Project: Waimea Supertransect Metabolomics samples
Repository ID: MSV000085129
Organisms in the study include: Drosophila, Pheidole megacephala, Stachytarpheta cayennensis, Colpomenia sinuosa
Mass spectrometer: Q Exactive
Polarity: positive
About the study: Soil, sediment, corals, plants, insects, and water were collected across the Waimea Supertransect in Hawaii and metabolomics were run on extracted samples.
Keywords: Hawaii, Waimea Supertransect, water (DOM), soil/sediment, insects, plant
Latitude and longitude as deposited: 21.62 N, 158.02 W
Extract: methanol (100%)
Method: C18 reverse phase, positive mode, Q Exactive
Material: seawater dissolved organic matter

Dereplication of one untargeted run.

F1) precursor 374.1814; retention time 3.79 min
191.0704 44 C11H11O3+
191.1068 40 C12H15O2+
219.0658 40
219.1015 51
233.1171 53 C14H17O3+
247.0972 60 C14H15O4+
251.0904 37
261.1119 60 C15H17O4+
265.0721 39
265.1067 44 C14H17O5+
279.0873 44 C14H15O6+ (C3H13NO2 lost)
279.1232 86 C15H19O5+ (C2H9NO3 lost)
293.1392 51 C16H21O5+ (CH7NO3 lost)
297.0973 46 C14H17O7+ (C3H11NO lost)
307.0813 44
307.1180 77 C16H19O6+ (CH9NO2 lost)
321.1334 55 C17H21O6+ (2 H2O + NH3 lost)
321.1703 41
325.0919 56
325.1289 70 C16H21O7+ (CH7NO lost)
339.1070 41
339.1445 100 C17H23O7+ (H2O + NH3 lost)
Which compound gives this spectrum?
C17H28NO8+; most likely C17H24O8 as [M+NH4]+. No structure assigned. Estimated probability 0.98.

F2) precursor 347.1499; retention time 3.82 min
163.0749 19
173.0959 20 C12H13O+
213.0913 22 C14H13O2+
213.1285 15 C15H17O+
227.1071 15 C15H15O2+
241.1229 25 C16H17O2+
255.0660 15
255.1386 21 C17H19O2+ (C2H4O4 lost)
269.0815 22 C16H13O4+ (C3H10O2 lost)
269.1170 18 C17H17O3+ (C2H6O3 lost)
283.1333 21 C18H19O3+ (CH2O2 + H2O lost)
287.0938 18 C16H15O5+ (C3H8O lost)
287.1306 21
301.1442 28 C18H21O4+ (CH2O2 lost)
311.1287 17 C19H19O4+ (2 H2O lost)
311.1661 19
315.0922 15
315.1271 19
329.1045 15
329.1393 35 C19H21O5+ (H2O lost)
329.1763 32
347.1495 100 precursor
What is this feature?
Composition C19H23O6+; not identified further. Estimated probability 0.96.

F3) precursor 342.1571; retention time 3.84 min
201.0914 30 C13H13O2+
205.0864 38 C12H13O3+
219.1026 40 C13H15O3+
219.1378 47 C14H19O2+
229.1224 48 C15H17O2+
233.1174 33 C14H17O3+
247.0968 67 C14H15O4+ (C2H9NO3 lost)
247.1333 49 C15H19O3+ (CH5NO4 lost)
261.1124 33 C15H17O4+ (CH7NO3 lost)
261.1487 46
265.1065 43
275.0918 40 C15H15O5+ (CH9NO2 lost)
275.1282 54
279.1234 55 C15H19O5+ (CH5NO2 lost)
279.1593 31
289.1442 51
293.1026 59 C15H17O6+ (CH7NO lost)
293.1391 98
307.1182 100 C16H19O6+ (H2O + NH3 lost)
307.1548 96
325.1287 74 C16H21O7+ (NH3 lost)
325.1653 52
What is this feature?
C16H24NO7+; most likely C16H20O7 as [M+NH4]+. No structure assigned. Estimated probability 0.99.

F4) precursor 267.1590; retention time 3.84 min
93.0705 28 C7H9+
107.0861 35 C8H11+
119.0859 49 C9H11+
121.1016 37 C9H13+
133.1013 37 C10H13+
147.0807 41 C10H11O+
161.0963 53 C11H13O+
165.0912 65 C10H13O2+
175.0756 30
175.1483 41 C13H19+ (C2H4O4 lost)
189.0913 48 C12H13O2+ (C3H10O2 lost)
193.0862 28 C11H13O3+ (C4H10O lost)
203.1433 100 C14H19O+ (CH2O2 + H2O lost)
207.0653 39
207.1015 49 C12H15O3+ (C3H8O lost)
221.1185 31
221.1538 71 C14H21O2+ (CH2O2 lost)
231.1383 50 C15H19O2+ (2 H2O lost)
235.0964 36
249.1127 37
249.1492 67 C15H21O3+ (H2O lost)
267.1597 74 precursor
What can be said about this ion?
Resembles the [M+H]+ spectrum of Damsin (C=C1C(=O)OC2C1CCC(C)C1CCC(=O)C12C, m/z 249.1485); the precursor differs by +H2O. 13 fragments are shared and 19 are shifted. Ion formula C15H23O4+. Treat the relationship as a lead only.

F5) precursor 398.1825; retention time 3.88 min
99.0446 27 C5H7O2+
243.1010 26
257.1180 32 C16H17O3+
271.0974 27 C16H15O4+
275.1282 30 C16H19O4+
285.1133 26 C17H17O4+
299.1650 28
303.0868 31 C16H15O6+ (C3H13NO2 lost)
303.1235 54 C17H19O5+ (C2H9NO3 lost)
303.1600 26 C18H23O4+ (CH5NO4 lost)
317.1389 46 C18H21O5+ (CH7NO3 lost)
317.1756 42
321.1334 26 C17H21O6+ (C2H7NO2 lost)
331.1184 32 C18H19O6+ (CH9NO2 lost)
335.1498 40 C18H23O6+ (CH5NO2 lost)
345.1328 35 C19H21O6+ (2 H2O + NH3 lost)
345.1704 47
349.1293 47 C18H21O7+ (CH7NO lost)
363.1442 100 C19H23O7+ (H2O + NH3 lost)
363.1815 56
381.1530 58
381.2015 27
What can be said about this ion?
C19H28NO8+; most likely C19H24O8 as [M+NH4]+. No structure assigned. Estimated probability 0.95.
